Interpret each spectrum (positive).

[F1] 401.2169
55.055 : 32 "C4H7+" / 101.060 : 44 "C5H9O2+" / 109.993 : 7 / 111.044 : 72 "C6H7O2+" / 129.055 : 100 "C6H9O3+" / 147.065 : 54 "C6H11O4+" / 183.102 : 31 "C10H15O3+" / 201.112 : 79 "C10H17O4+" / 316.320 : 7 / 388.848 : 6
ID: Composition C20H33O8+; not identified further. Likely class: Carboxylic acids and derivatives. (p = 1.00). RT 260 s.

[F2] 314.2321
60.081 : 11 "C3H10N+" / 85.029 : 100 "C4H5O2+" / 314.232 : 36 "C17H32NO4+ (precursor)"
ID: acylcarnitine; CAR 10:1; C17H31NO4; [M+H]+. RT 261 s.

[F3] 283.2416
95.085 : 12 "C7H11+" / 97.102 : 9 "C7H13+" / 123.116 : 11 "C9H15+" / 147.116 : 9 "C11H15+" / 149.809 : 8 / 159.117 : 13 "C12H15+" / 161.132 : 11 "C12H17+" / 173.133 : 9 "C13H17+" / 187.148 : 14 "C14H19+ loss of C7H12" / 283.242 : 100 "C21H31+ (precursor)"
ID: Composition C21H31+; not identified further. (p = 1.00). RT 266 s.

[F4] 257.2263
81.070 : 12 "C6H9+" / 95.086 : 13 "C7H11+" / 109.101 : 14 "C8H13+" / 121.101 : 16 "C9H13+" / 135.117 : 16 "C10H15+" / 140.068 : 13 / 147.117 : 30 "C11H15+" / 161.133 : 28 "C12H17+ loss of C7H12" / 175.148 : 21 "C13H19+ loss of C6H10" / 257.226 : 100 "C19H29+ (precursor)"
ID: Composition C19H29+; not identified further. (p = 1.00). RT 267 s.
Candidates, with the chance of each: Androstane-3,17-diol, CC12CCC3C(CCC4CC(O)CCC43C)C1CCC2O as [M+H-2H2O]+ 0.17 | CC12CCCC1C1CC=C3CC(O)CCC3(C)C1CC2 as [M+H-H2O]+ 0.09 | CC12CCCC=C1CCC1C2CCC2(C)C(O)CCC12 as [M+H-H2O]+ 0.09 | something else 0.65

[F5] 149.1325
67.054 : 12 "C5H7+ loss of C6H10" / 69.070 : 11 "C5H9+ loss of C6H8" / 79.054 : 16 "C6H7+ loss of C5H10" / 81.070 : 32 "C6H9+ loss of C5H8" / 90.903 : 5 / 93.070 : 63 "C7H9+ loss of C4H8" / 107.086 : 63 "C8H11+ loss of C3H6" / 121.028 : 9 / 121.101 : 34 "C9H13+ loss of C2H4" / 149.133 : 100 "C11H17+ (precursor)"
ID: Composition C11H17+; not identified further. (p = 1.00). RT 271 s.

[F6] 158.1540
57.070 : 12 "C4H9+" / 102.091 : 48 "C5H12NO+ loss of C4H8" / 117.960 : 4 / 158.154 : 100 "C9H20NO+ (precursor)"
ID: Ion C9H20NO+, likely [M+H]+ of C9H19NO; structure open. (p = 0.99). RT 275 s.

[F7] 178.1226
56.050 : 5 "C3H6N+" / 58.066 : 19 "C3H8N+" / 88.022 : 5 / 91.054 : 7 "C7H7+ loss of C4H9NO" / 96.938 : 5 / 102.948 : 7 / 119.049 : 42 "C8H7O+ loss of C3H9N" / 119.085 : 5 "C9H11+ loss of C2H5NO" / 155.975 : 26 / 178.122 : 100 "C11H16NO+ (precursor)"
ID: Composition C11H16NO+; not identified further. (p = 1.00). RT 277 s.
Candidates for C11H16NO [M]+, with the chance of each: trimethyl(phenacyl)azanium, C[N+](C)(C)CC(=O)c1ccccc1 0.23 | (3-formylphenyl)methyl-trimethylazanium, C[N+](C)(C)Cc1cccc(C=O)c1 0.18 | (2-formylphenyl)methyl-trimethylazanium, C[N+](C)(C)Cc1ccccc1C=O 0.17 | (4-formylphenyl)methyl-trimethylazanium, C[N+](C)(C)Cc1ccc(C=O)cc1 0.04 | something else 0.38

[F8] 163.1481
81.070 : 33 "C6H9+ loss of C6H10" / 93.070 : 33 "C7H9+ loss of C5H10" / 95.085 : 30 "C7H11+ loss of C5H8" / 100.024 : 38 / 107.086 : 56 "C8H11+ loss of C4H8" / 113.964 : 54 / 121.101 : 44 "C9H13+ loss of C3H6" / 139.982 : 27 / 140.030 : 33 / 163.148 : 100 "C12H19+ (precursor)"
ID: Composition C12H19+; not identified further. (p = 0.99). RT 278 s.

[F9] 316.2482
60.081 : 13 "C3H10N+" / 85.029 : 100 "C4H5O2+" / 257.174 : 7 "C14H25O4+ loss of C3H9N" / 316.248 : 26 "C17H34NO4+ (precursor)"
ID: CAR 10:0, C17H33NO4, [M+H]+ (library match). Branching and the place of the chain on the backbone are not determined. RT 280 s.

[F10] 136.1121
76.932 : 2 / 79.054 : 3 "C6H7+ loss of C3H7N" / 81.070 : 3 "C6H9+ loss of C3H5N" / 91.054 : 4 "C7H7+ loss of C2H7N" / 93.070 : 3 "C7H9+ loss of C2H5N" / 95.085 : 5 "C7H11+ loss of C2H3N" / 107.049 : 3 / 107.086 : 5 "C8H11+ loss of CH3N" / 121.089 : 3 "C8H11N+•" / 136.112 : 100 "C9H14N+ (precursor)"
ID: Composition C9H14N+; not identified further. (p = 1.00). RT 287 s.

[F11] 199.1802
74.097 : 100 "C4H12N+" / 75.945 : 9 / 76.928 : 8 / 91.054 : 6 "C7H7+" / 100.075 : 34 "C5H10NO+ loss of C6H13N" / 103.126 : 6 / 117.959 : 46 / 158.154 : 14 "C9H20NO+ loss of C2H3N" / 199.181 : 37 "C11H23N2O+ (precursor)"
ID: Ion C11H23N2O+, likely [M+H]+ of C11H22N2O; structure open. (p = 0.98). RT 289 s.
Candidates for C11H22N2O [M+H]+, with the chance of each: 3-cyclohexyl-1,1-diethylurea, CCN(CC)C(=O)NC1CCCCC1 0.18 | something else 0.82

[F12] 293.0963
86.060 : 5 "C4H8NO+" / 114.055 : 4 "C5H8NO2+" / 132.065 : 66 "C5H10NO3+" / 160.060 : 100 "C6H10NO4+ (piece *CCN(CC(=O)O)CC(=O)O)" / 201.163 : 5
ID: C10H16N2O8, seen as [M+H]+; assigned to EDTA, O=C(O)CN(CCN(CC(=O)O)CC(=O)O)CC(=O)O. Likely class: Carboxylic acids and derivatives. (p = 0.94). RT 290 s.
Candidates for C10H16N2O8 [M+H]+, with the chance of each: EDTA, O=C(O)CN(CCN(CC(=O)O)CC(=O)O)CC(=O)O 0.94 | something else 0.06

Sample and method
Organism: Homo sapiens
Instrument: Q Exactive
Sampling clock time: 23:15
Extract: methanol-water (4:1)
Time: Visit2
Clinical group: sleep deprivation
Method: C18 positive mode Q Exactive
Material: blood plasma
Project: ONR Primary - Human-Plasma
